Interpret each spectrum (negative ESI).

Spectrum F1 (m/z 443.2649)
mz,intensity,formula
59.014,100,C2H3O2-
Which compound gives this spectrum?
The ion is C23H39O8-. CE 27.5.

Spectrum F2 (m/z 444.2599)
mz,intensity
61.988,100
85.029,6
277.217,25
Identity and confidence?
Not annotated. CE 27.5.

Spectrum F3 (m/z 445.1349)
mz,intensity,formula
59.014,60,C2H3O2-
69.035,6,C4H5O-
71.014,65,C3H3O2-
73.029,9,C3H5O2-
83.014,4,C4H3O2-
85.029,7,C4H5O2-
89.024,81,C3H5O3-
91.019,12,
93.035,13,C6H5O-
97.029,10,C5H5O2-
99.009,13,C4H3O3-
101.024,13,C4H5O3-
113.024,7,C5H5O3-
115.040,5,C5H7O3-
119.014,5,
121.029,14,C7H5O2-
125.024,39,C6H5O3-
131.035,11,C5H7O4-
137.024,10,C7H5O3-
149.045,11,C5H9O5-
151.040,100,C8H7O3-
191.056,9,C7H11O6-
233.066,34,C9H13O7-
293.088,28,C11H17O9-
What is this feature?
The ion is C19H25O12-. CE 27.5.

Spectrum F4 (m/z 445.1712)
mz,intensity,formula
59.014,100,C2H3O2-
71.014,9,C3H3O2-
96.960,5,
113.024,4,C5H5O3-
161.045,5,C6H9O5-
Identity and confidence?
The ion is C20H29O11-. CE 27.5.

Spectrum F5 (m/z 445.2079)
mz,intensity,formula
59.014,100,C2H3O2-
71.014,42,C3H3O2-
85.030,9,C4H5O2-
89.024,58,C3H5O3-
96.960,4,
101.024,24,C4H5O3-
113.024,19,C5H5O3-
119.035,24,C4H7O4-
143.035,5,C6H7O4-
161.045,10,C6H9O5-
179.056,27,C6H11O6-
205.124,6,C13H17O2-
209.118,4,C12H17O3-
221.066,7,C8H13O7-
385.186,14,
Best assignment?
The ion is C21H33O10-. CE 27.5.

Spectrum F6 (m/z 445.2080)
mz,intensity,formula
57.034,14,C3H5O-
59.014,75,C2H3O2-
71.014,15,C3H3O2-
85.029,5,C4H5O2-
87.045,100,C4H7O2-
89.024,12,C3H5O3-
101.024,7,C4H5O3-
113.024,5,C5H5O3-
119.035,6,C4H7O4-
125.097,8,C8H13O-
153.092,5,C9H13O2-
165.092,9,C10H13O2-
205.123,26,C13H17O2-
209.117,4,
223.134,41,C13H19O3-
385.186,7,
Annotation?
The ion is C21H33O10-. CE 27.5.

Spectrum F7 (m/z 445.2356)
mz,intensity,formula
78.959,7,O3P-
110.985,6,CH4O4P-
185.022,4,C4H10O6P-
277.217,100,C18H29O2-
278.220,8,
445.235,10,precursor
Best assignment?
Likely formula C22H39O7P ([M-H]-, ion C22H38O7P-). CE 27.5.
Ranked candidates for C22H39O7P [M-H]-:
- CCC=CCC=CCC=CCCCCCCCC(=O)OCC(O)COP(=O)(O)OC (in silico), p=0.13
- CCC=CCC=CCC=CCCCCCCCC(=O)OC(CO)COP(=O)(O)OC (in silico), p=0.04
- none of these, p=0.83

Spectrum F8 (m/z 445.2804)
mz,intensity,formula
59.014,100,C2H3O2-
61.988,4,
91.040,5,C3H7O3-
96.960,5,
113.097,8,C7H13O-
293.212,54,C18H29O3-
Best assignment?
Formula only (level 4): ion C23H41O8-; adduct uncertain. CE 27.5.

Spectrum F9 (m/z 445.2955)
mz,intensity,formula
57.034,2,C3H5O-
59.014,2,C2H3O2-
61.988,2,
85.029,12,C4H5O2-
191.019,5,
351.233,4,C24H31O2-
367.264,20,C25H35O2-
368.266,1,
383.295,33,C26H39O2-
384.299,4,
401.305,9,
427.285,5,C27H39O4-
445.295,100,precursor
Which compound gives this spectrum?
Likely formula C27H42O5 ([M-H]-, ion C27H41O5-). CE 27.5.
Ranked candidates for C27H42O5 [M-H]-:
- CC1CC(C(=O)O)OC2C1C1(C)CCC34CC35CCC(O)C(C)(C)C5CCC4C1(C)C2O, p=0.19
- CC12CCC(O)C(C)(C)C1CCC1=C2CCC2(C)C(C(CCC(=O)O)C(=O)O)CCC12C (in silico), p=0.04
- CC(CCC(=O)O)C1CCC2(C)C3=C(C(O)CC12C)C1(C)CCC(=O)C(C)(C)C1CC3O (in silico), p=0.03
- none of these, p=0.74

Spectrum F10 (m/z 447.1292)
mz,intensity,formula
91.019,15,
108.022,19,C6H4O2-•
109.030,5,C6H5O2-
123.009,5,
135.009,15,
137.024,8,C7H5O3-
152.011,17,C7H4O4-•
243.066,100,C14H11O4-
244.069,6,
447.129,4,precursor
Annotation?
Likely formula C22H24O10 ([M-H]-, ion C22H23O10-). CE 27.5.

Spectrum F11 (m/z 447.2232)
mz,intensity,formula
59.014,100,C2H3O2-
71.014,10,C3H3O2-
89.024,16,C3H5O3-
96.960,8,
101.024,5,C4H5O3-
113.024,5,C5H5O3-
119.035,7,C4H7O4-
179.056,14,C6H11O6-
What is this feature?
The ion is C21H35O10-. CE 27.5.

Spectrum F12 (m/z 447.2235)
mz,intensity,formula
59.014,100,C2H3O2-
71.014,13,C3H3O2-
85.029,9,C4H5O2-
89.024,6,C3H5O3-
101.024,9,C4H5O3-
113.024,6,C5H5O3-
161.045,10,C6H9O5-
191.056,40,C7H11O6-
229.087,5,C14H13O3-
255.066,6,
387.202,21,C19H31O8-
447.222,8,precursor
Identity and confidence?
The ion is C21H35O10-. CE 27.5.

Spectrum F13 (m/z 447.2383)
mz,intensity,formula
59.014,7,C2H3O2-
133.030,24,C8H5O2-
134.037,5,
135.045,31,C8H7O2-
161.024,100,C9H5O3-
179.035,9,C9H7O4-
285.207,10,C16H29O4-
447.238,62,precursor
Annotation?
Likely formula C25H36O7 ([M-H]-, ion C25H35O7-). CE 27.5.

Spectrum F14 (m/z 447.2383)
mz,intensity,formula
133.029,20,C8H5O2-
134.038,5,
135.045,29,C8H7O2-
161.024,100,C9H5O3-
179.035,10,C9H7O4-
285.207,11,C16H29O4-
447.238,65,precursor
What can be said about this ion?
Likely formula C25H36O7 ([M-H]-, ion C25H35O7-). CE 27.5.

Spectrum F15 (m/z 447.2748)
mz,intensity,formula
59.014,19,C2H3O2-
61.988,4,
96.960,8,
179.144,4,C12H19O-
195.139,11,C12H19O2-
205.123,9,C13H17O2-
223.134,100,C13H19O3-
224.137,5,
295.024,6,
Which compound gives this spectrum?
The ion is C26H39O6-. CE 27.5.

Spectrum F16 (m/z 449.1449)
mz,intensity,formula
67.019,5,C4H3O-
87.009,6,C3H3O3-
93.035,33,C6H5O-
111.045,4,C6H7O2-
124.017,7,
133.030,5,C8H5O2-
134.037,19,C8H6O2-•
135.045,100,C8H7O2-
137.024,4,C7H5O3-
151.040,12,C8H7O3-
173.045,24,C7H9O5-
179.035,24,C9H7O4-
180.042,4,
191.056,20,C7H11O6-
307.082,9,C15H15O7-
308.090,27,C15H16O7-•
352.080,23,C16H16O9-•
449.145,26,precursor
Identity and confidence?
Likely formula C22H26O10 ([M-H]-, ion C22H25O10-). CE 27.5.

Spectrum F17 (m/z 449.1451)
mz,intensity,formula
85.029,10,C4H5O2-
93.035,8,C6H5O-
173.045,5,C7H9O5-
187.076,11,C12H11O2-
191.056,100,C7H11O6-
257.082,14,C15H13O4-
449.145,8,precursor
Best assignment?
Likely formula C22H26O10 ([M-H]-, ion C22H25O10-). CE 27.5.

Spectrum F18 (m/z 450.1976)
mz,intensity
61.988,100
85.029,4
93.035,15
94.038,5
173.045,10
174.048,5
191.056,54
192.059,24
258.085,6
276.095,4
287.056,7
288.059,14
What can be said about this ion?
Unassigned. CE 27.5.

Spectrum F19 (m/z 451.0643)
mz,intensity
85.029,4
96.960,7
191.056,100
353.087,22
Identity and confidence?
Unassigned. CE 27.5.

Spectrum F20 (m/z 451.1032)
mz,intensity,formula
59.014,10,C2H3O2-
67.019,13,C4H3O-
87.009,20,C3H3O3-
93.035,88,C6H5O-
109.030,35,C6H5O2-
111.045,13,C6H7O2-
123.045,9,C7H7O2-
133.029,7,C8H5O2-
135.045,17,C8H7O2-
137.024,10,C7H5O3-
151.040,9,C8H7O3-
155.035,9,C7H7O4-
161.024,11,C9H5O3-
162.032,7,
163.039,8,C9H7O3-
173.045,98,C7H9O5-
177.019,40,C9H5O4-
189.019,37,
190.027,15,C10H6O4-•
191.056,47,
216.006,7,
217.014,9,
277.108,19,
281.045,13,
299.056,25,C16H11O6-
341.066,100,C18H13O7-
342.070,8,
451.102,24,precursor
Best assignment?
Likely formula C24H20O9 ([M-H]-, ion C24H19O9-). CE 27.5.
Ranked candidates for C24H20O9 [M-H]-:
- Cinchonain-Ib, O=C1CC(c2ccc(O)c(O)c2)c2c(cc(O)c3c2OC(c2ccc(O)c(O)c2)C(O)C3)O1, p=0.17
- cinchonain Id, O=C1CC(c2ccc(O)c(O)c2)c2c(O)cc3c(c2O1)CC(O)C(c1ccc(O)c(O)c1)O3, p=0.08
- none of these, p=0.75

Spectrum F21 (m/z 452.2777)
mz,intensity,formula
78.959,4,O3P-
255.233,100,C16H31O2-
256.236,5,
393.196,5,
452.277,11,precursor
Annotation?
[M-H]- of LPE 16:0, C21H44NO7P (rule-based lipid annotation). The spectrum gives chain length, not branching or attachment site. CE 27.5.

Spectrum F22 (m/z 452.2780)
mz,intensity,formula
78.959,26,O3P-
140.012,5,C2H7NO4P-
196.038,10,C5H11NO5P-
255.233,100,C16H31O2-
256.236,7,
452.278,34,precursor
What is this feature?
Level 3: LPE 16:0 | C21H44NO7P | [M-H]-. CE 27.5.

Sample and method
Study organism: Coffea arabica
MS platform: Q Exactive
Study: Reference metabolome of Coffea arabica, several tissues, redundant spectra removed
